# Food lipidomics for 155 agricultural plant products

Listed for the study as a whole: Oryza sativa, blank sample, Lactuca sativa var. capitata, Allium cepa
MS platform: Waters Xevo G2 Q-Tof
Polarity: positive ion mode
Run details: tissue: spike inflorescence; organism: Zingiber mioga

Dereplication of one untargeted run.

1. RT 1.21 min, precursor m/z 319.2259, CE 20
105.0701	84	C8H9+
107.0848	78	C8H11+
109.1016	65	C8H13+
117.0689	32
119.0864	100	C9H11+
133.0999	96
135.1107	33
143.0844	32
145.1007	44	C11H13+
149.1332	30	C11H17+
Assignment: Composition C20H31O3+; not identified further. Confidence 1.00.

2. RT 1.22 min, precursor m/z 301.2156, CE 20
105.0708	90	C8H9+
107.0847	58	C8H11+
117.0709	53
119.0861	100	C9H11+
131.0853	54	C10H11+
133.1006	54	C10H13+
137.1330	63	C10H17+
147.0814	54	C10H11O+
283.2057	62	C20H27O+ (loss of H2O)
301.2175	61	C20H29O2+ precursor
Assignment: Composition C20H29O2+; not identified further. Confidence 1.00.

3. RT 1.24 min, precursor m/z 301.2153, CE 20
105.0698	88	C8H9+
107.0861	63	C8H11+
117.0706	64	C9H9+
119.0860	86	C9H11+
131.0867	58
137.1334	51	C10H17+
147.0801	100	C10H11O+
159.1150	57
283.2054	85	C20H27O+ (loss of H2O)
301.2153	97	C20H29O2+ precursor
Assignment: Composition C20H29O2+; not identified further. Confidence 1.00.

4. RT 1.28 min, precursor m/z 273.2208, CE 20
105.0694	63	C8H9+
107.0859	48	C8H11+
109.1009	39	C8H13+
117.0693	50	C9H9+
131.0858	43	C10H11+
135.0815	54	C9H11O+
145.1027	39
149.0961	30	C10H13O+
255.2100	39	C19H27+ (loss of H2O)
273.2210	100	C19H29O+ precursor
Assignment: Composition C19H29O+; not identified further. Confidence 1.00.

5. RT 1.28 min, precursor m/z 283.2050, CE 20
107.0856	22	C8H11+
119.0867	17
121.0646	23	C8H9O+
129.0724	23
131.0866	27
133.1009	22	C10H13+
143.0849	25	C11H11+
145.1010	24	C11H13+
147.0807	39	C10H11O+
283.2058	100	C20H27O+ precursor
Assignment: Composition C20H27O+; not identified further. Another ion of the same compound would help confirm this. Confidence 0.98. Possibly an in-source product of 2.

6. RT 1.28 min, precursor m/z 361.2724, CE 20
105.0703	54	C8H9+
107.0877	62
109.1026	75
123.1172	80	C9H15+
145.1022	81
147.0810	73	C10H11O+
163.1464	57
273.2211	91	C19H29O+ (loss of C4H8O2)
283.2048	100	C20H27O+ (loss of C3H10O2)
301.2151	84	C20H29O2+ (loss of C3H8O)
Assignment: Composition C23H37O3+; not identified further. Confidence 0.99.

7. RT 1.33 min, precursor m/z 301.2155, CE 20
105.0698	100	C8H9+
109.1014	72	C8H13+
117.0695	68	C9H9+
119.0867	73
121.1001	69
131.0850	69	C10H11+
137.1328	58	C10H17+
147.0810	97	C10H11O+
283.2054	100	C20H27O+ (loss of H2O)
301.2147	96	C20H29O2+ precursor
Assignment: Composition C20H29O2+; not identified further. Confidence 1.00. May be an in-source fragment of 6.

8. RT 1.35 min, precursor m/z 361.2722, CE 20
105.0682	49
109.1024	39
123.1184	33
135.0829	40
145.1027	32
147.0806	78	C10H11O+
255.2119	33	C19H27+
273.2222	79	C19H29O+ (loss of C4H8O2)
283.2073	100	C20H27O+ (loss of C3H10O2)
301.2162	39	C20H29O2+ (loss of C3H8O)
Assignment: Composition C23H37O3+; not identified further. Confidence 0.99.
